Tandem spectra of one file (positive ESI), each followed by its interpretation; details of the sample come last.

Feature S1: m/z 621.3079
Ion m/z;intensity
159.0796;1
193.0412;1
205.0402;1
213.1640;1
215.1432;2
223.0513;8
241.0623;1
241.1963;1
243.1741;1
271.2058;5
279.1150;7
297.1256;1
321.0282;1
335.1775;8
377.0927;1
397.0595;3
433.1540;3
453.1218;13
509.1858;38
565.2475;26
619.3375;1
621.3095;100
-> Ion C33H51O7P2+, likely [M+H]+ of C33H50O7P2; structure open. RT = 279 s.
Annotated peaks: m/z 215.1432 C15H19O+; m/z 223.0513 C11H12O3P+; m/z 271.2058 C19H27O+; m/z 397.0595 C17H19O7P2+; m/z 433.1540 C19H31O7P2+; m/z 453.1218 C21H27O7P2+; m/z 509.1858 C25H35O7P2+; m/z 565.2475 C29H43O7P2+ (C4H8 lost); m/z 621.3095 precursor
Candidates for C33H50O7P2 [M+H]+, with the chance of each: CC(C)(C)c1ccc(OP2OCC3(CO2)COP(=O)(Oc2ccc(C(C)(C)C)cc2C(C)(C)C)OC3)c(C(C)(C)C)c1, p=0.30; CC(C)(C)c1ccc(OP2(=O)OCC3(CO2)COP(=O)(c2ccc(C(C)(C)C)cc2C(C)(C)C)OC3)c(C(C)(C)C)c1 (in silico), p=0.04; not listed, p=0.66

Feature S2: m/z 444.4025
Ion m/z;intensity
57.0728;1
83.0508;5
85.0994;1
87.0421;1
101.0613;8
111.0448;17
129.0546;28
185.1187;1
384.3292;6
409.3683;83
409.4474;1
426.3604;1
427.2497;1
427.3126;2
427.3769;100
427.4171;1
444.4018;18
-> Ion formula C26H54NO4+; adduct and structure open. RT = 296 s.
Annotated peaks: m/z 111.0448 C6H7O2+; m/z 129.0546 C6H9O3+; m/z 409.3683 C26H49O3+ (H2O + NH3 lost); m/z 427.3769 C26H51O4+ (NH3 lost); m/z 444.4018 precursor

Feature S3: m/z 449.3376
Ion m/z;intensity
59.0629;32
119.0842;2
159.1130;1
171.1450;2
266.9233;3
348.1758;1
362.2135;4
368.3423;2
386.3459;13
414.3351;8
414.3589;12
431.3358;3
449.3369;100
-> Unassigned. RT = 182 s

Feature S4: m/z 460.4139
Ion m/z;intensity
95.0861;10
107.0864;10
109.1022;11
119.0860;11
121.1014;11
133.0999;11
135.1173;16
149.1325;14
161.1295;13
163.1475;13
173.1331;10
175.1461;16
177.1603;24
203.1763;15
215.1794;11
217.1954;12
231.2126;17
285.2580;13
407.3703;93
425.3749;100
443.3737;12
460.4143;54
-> Ion C30H54NO2+, likely [M+NH4]+ of C30H50O2; structure open. RT = 215 s.
Annotated peaks: m/z 95.0861 C7H11+; m/z 107.0864 C8H11+; m/z 119.0860 C9H11+; m/z 121.1014 C9H13+; m/z 135.1173 C10H15+; m/z 149.1325 C11H17+; m/z 163.1475 C12H19+; m/z 173.1331 C13H17+; m/z 215.1794 C16H23+; m/z 217.1954 C16H25+; m/z 285.2580 C21H33+; m/z 425.3749 C30H49O+ (H2O + NH3 lost); m/z 460.4143 precursor
Candidates for C30H50O2 [M+NH4]+, with the chance of each: diepoxysqualene, CC(=CCCC=C(C)CCC=C(C)CCC1OC1(C)C)CCC=C(C)CCC1OC1(C)C, p=0.15; CC(=CCCC=C(C)CCC1OC1(C)C)CCC=C(C)CCC=C(C)CCC1OC1(C)C, p=0.04; Lup-20(29)-ene-2alpha,3beta-diol, C=C(C)C1CCC2(C)CCC3(C)C(CCC4C5(C)CC(O)C(O)C(C)(C)C5CCC43C)C12, p=0.03; not listed, p=0.78

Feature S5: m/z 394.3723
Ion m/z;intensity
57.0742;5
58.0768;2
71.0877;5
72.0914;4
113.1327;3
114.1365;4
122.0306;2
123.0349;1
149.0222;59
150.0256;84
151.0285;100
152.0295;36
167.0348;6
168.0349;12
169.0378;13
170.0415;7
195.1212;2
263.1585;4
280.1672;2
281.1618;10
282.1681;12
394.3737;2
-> Not annotated. RT = 240 s

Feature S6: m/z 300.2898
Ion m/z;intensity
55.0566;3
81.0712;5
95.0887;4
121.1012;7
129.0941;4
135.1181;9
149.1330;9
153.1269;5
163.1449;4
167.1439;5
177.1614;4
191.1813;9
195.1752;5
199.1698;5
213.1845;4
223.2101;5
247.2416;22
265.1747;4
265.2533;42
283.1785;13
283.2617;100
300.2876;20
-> Ion formula C18H38NO2+; adduct and structure open. RT = 184 s.
Annotated peaks: m/z 121.1012 C9H13+; m/z 149.1330 C11H17+; m/z 153.1269 C10H17O+; m/z 199.1698 C12H23O2+; m/z 247.2416 C18H31+ (2 H2O + NH3 lost); m/z 265.2533 C18H33O+ (H2O + NH3 lost); m/z 283.2617 C18H35O2+ (NH3 lost); m/z 300.2876 precursor

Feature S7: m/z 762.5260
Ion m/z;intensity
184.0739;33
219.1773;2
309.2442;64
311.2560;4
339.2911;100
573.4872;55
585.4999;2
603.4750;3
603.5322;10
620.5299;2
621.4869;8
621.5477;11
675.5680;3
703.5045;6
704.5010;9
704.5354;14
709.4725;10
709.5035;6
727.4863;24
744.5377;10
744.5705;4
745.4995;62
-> Ion formula C40H77NO10P+; adduct and structure open. RT = 300 s.
Annotated peaks: m/z 184.0739 C5H15NO4P+; m/z 573.4872 C37H65O4+; m/z 603.5322 C39H71O4+; m/z 621.4869 C34H70O7P+; m/z 621.5477 C39H73O5+; m/z 727.4863 C40H72O9P+ (H2O + NH3 lost); m/z 745.4995 C40H74O10P+ (NH3 lost)

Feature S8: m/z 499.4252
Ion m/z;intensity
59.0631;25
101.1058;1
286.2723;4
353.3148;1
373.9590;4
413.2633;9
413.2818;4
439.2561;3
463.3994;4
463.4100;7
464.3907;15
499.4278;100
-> No annotation. RT = 215 s

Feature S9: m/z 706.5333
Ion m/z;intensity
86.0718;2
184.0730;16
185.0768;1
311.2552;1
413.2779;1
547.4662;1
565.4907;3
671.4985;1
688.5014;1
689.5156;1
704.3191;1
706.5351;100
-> Fragments are those of a phosphatidylcholine. Mass fits PC 30:0, C38H76NO8P, as [M+H]+. Sum composition; the individual chains are not resolved. RT = 294 s.
Annotated peaks: m/z 184.0730 C5H15NO4P+; m/z 706.5351 precursor

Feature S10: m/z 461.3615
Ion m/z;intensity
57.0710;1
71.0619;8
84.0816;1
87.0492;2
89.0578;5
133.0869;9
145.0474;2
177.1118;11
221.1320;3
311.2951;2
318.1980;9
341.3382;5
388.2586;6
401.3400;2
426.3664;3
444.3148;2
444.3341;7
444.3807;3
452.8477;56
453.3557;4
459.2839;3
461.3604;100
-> Unknown. RT = 233 s

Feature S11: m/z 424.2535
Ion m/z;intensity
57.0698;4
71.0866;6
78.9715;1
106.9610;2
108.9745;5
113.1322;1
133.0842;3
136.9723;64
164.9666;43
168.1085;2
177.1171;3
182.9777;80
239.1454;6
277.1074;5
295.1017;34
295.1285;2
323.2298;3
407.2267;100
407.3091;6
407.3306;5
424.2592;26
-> Ion C20H42NO4S2+, likely [M+NH4]+ of C20H38O4S2; structure open. RT = 240 s.
Annotated peaks: m/z 57.0698 C4H9+; m/z 136.9723 C3H5O2S2+; m/z 164.9666 C4H5O3S2+; m/z 182.9777 C4H7O4S2+; m/z 295.1017 C12H23O4S2+; m/z 407.2267 C20H39O4S2+ (NH3 lost); m/z 424.2592 precursor
Candidates for C20H38O4S2 [M+NH4]+, with the chance of each: CCCCC(CC)COC(=O)CSSCC(=O)OCC(CC)CCCC, p=0.29; CC(C)CCCCCOC(=O)CSSCC(=O)OCCCCCC(C)C, p=0.14; octyl 2-[(2-octoxy-2-oxoethyl)disulfanyl]acetate, CCCCCCCCOC(=O)CSSCC(=O)OCCCCCCCC, p=0.07; CCCCC(C)CCOC(=O)CSSCC(=O)OCCC(C)CCCC, p=0.04; CC(C)CCC(C)COC(=O)CSSCC(=O)OCC(C)CCC(C)C, p=0.03; not listed, p=0.43

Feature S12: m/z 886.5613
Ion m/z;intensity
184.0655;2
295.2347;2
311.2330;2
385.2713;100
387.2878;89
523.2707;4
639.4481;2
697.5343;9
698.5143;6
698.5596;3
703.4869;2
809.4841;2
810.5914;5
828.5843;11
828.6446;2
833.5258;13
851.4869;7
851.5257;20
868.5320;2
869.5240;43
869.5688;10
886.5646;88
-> Ion C50H81NO10P+, likely [M+NH4]+ of C50H77O10P; structure open. RT = 303 s.
Annotated peaks: m/z 387.2878 C25H39O3+; m/z 851.5257 C50H76O9P+ (H2O + NH3 lost); m/z 886.5646 precursor

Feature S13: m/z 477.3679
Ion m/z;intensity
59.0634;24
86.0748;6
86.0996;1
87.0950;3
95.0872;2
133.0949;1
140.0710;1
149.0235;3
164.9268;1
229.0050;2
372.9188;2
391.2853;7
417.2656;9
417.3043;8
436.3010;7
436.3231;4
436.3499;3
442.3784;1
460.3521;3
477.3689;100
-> Not annotated. RT = 258 s

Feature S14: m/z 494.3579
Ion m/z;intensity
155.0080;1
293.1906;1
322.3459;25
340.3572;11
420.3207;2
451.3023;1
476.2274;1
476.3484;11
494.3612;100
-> [M+H]+ of LPE O-20:1, C25H52NO6P. RT = 227 s.
Annotated peaks: m/z 322.3459 C22H44N+; m/z 340.3572 C22H46NO+; m/z 420.3207 C22H47NO4P+ (C3H6O2 lost); m/z 476.3484 C25H51NO5P+ (H2O lost); m/z 494.3612 precursor

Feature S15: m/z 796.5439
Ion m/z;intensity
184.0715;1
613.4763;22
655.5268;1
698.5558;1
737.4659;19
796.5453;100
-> [M+Na]+ of PC 34:2;O, C42H80NO9P. RT = 294 s

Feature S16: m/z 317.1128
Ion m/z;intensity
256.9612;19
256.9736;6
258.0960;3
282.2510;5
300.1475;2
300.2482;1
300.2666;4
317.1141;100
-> Unassigned. RT = 278 s

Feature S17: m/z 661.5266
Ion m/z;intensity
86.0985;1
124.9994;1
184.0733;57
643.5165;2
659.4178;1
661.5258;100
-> SM 31:1;O2, C36H73N2O6P, [M+H]+; sphingomyelin by its class-specific fragments. Only the total of carbons and double bonds is known. RT = 281 s.
Annotated peaks: m/z 184.0733 C5H15NO4P+; m/z 661.5258 precursor

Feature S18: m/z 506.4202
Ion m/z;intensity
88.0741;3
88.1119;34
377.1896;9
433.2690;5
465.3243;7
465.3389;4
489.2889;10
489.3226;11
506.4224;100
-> Not annotated. RT = 296 s

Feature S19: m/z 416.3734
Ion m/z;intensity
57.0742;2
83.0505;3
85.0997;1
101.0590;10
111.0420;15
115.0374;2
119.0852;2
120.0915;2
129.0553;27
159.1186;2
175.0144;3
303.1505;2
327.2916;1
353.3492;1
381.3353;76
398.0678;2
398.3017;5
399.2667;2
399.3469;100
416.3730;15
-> Ion C24H50NO4+, likely [M+NH4]+ of C24H46O4; structure open. RT = 240 s.
Annotated peaks: m/z 101.0590 C5H9O2+; m/z 129.0553 C6H9O3+; m/z 381.3353 C24H45O3+ (H2O + NH3 lost); m/z 399.3469 C24H47O4+ (NH3 lost); m/z 416.3730 precursor

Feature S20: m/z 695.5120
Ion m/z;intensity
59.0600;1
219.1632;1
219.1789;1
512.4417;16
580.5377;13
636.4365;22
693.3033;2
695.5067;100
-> [M+Na]+ of SM 32:2;O2, C37H73N2O6P. RT = 272 s.
Annotated peaks: m/z 59.0600 C2H7N2+; m/z 512.4417 C32H59NNaO2+; m/z 636.4365 C34H64NNaO6P+ (C3H9N lost); m/z 695.5067 precursor

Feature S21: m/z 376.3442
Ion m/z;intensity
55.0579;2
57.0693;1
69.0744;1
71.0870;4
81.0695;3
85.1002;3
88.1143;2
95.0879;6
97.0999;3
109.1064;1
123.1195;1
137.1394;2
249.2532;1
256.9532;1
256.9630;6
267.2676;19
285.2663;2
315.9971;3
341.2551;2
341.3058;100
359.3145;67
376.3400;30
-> Ion C21H46NO4+, likely [M+NH4]+ of C21H42O4; structure open. RT = 224 s.
Annotated peaks: m/z 267.2676 C18H35O+; m/z 341.3058 C21H41O3+ (H2O + NH3 lost); m/z 359.3145 C21H43O4+ (NH3 lost); m/z 376.3400 precursor

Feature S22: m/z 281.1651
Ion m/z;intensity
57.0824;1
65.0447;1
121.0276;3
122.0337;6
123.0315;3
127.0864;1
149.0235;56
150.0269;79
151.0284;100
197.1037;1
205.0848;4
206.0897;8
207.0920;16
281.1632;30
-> Not annotated. RT = 304 s

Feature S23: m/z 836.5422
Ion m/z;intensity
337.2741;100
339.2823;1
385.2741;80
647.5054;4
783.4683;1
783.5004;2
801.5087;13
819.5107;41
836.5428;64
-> Ion C46H79NO10P+, likely [M+NH4]+ of C46H75O10P; structure open. RT = 285 s.
Annotated peaks: m/z 337.2741 C21H37O3+; m/z 385.2741 C25H37O3+; m/z 801.5087 C46H74O9P+ (H2O + NH3 lost); m/z 836.5428 precursor

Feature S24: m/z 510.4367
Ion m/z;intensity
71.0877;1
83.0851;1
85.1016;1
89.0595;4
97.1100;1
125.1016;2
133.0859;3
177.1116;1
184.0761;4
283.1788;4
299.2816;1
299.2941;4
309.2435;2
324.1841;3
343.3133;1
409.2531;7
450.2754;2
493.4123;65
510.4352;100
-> Ion C27H60NO7+, likely [M+NH4]+ of C27H56O7; structure open. RT = 184 s.
Annotated peaks: m/z 493.4123 C27H57O7+ (NH3 lost); m/z 510.4352 precursor
Candidates for C27H56O7 [M+NH4]+, with the chance of each: CCCCCCCCCCCCCCCOCCOCCOCCOCCOCCOCCO, p=0.51; not listed, p=0.49

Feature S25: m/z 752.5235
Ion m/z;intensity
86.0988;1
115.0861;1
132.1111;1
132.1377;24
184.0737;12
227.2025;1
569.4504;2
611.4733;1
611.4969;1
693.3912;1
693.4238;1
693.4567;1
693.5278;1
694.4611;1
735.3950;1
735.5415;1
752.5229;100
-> phosphatidylcholine; PC 34:5; C42H74NO8P; [M+H]+. RT = 294 s.
Annotated peaks: m/z 132.1377 C7H18NO+; m/z 184.0737 C5H15NO4P+; m/z 752.5229 precursor

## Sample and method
Organism or sample type: Homo sapiens
Run details: treatment: BSA-oleic acid; time: 24 hours; medium: delipidated serum DMEM; dose: 200 uM; genotype: empty vector; material: cells; strain: HuH-7_Lok; method: positive mode QTOF
Title: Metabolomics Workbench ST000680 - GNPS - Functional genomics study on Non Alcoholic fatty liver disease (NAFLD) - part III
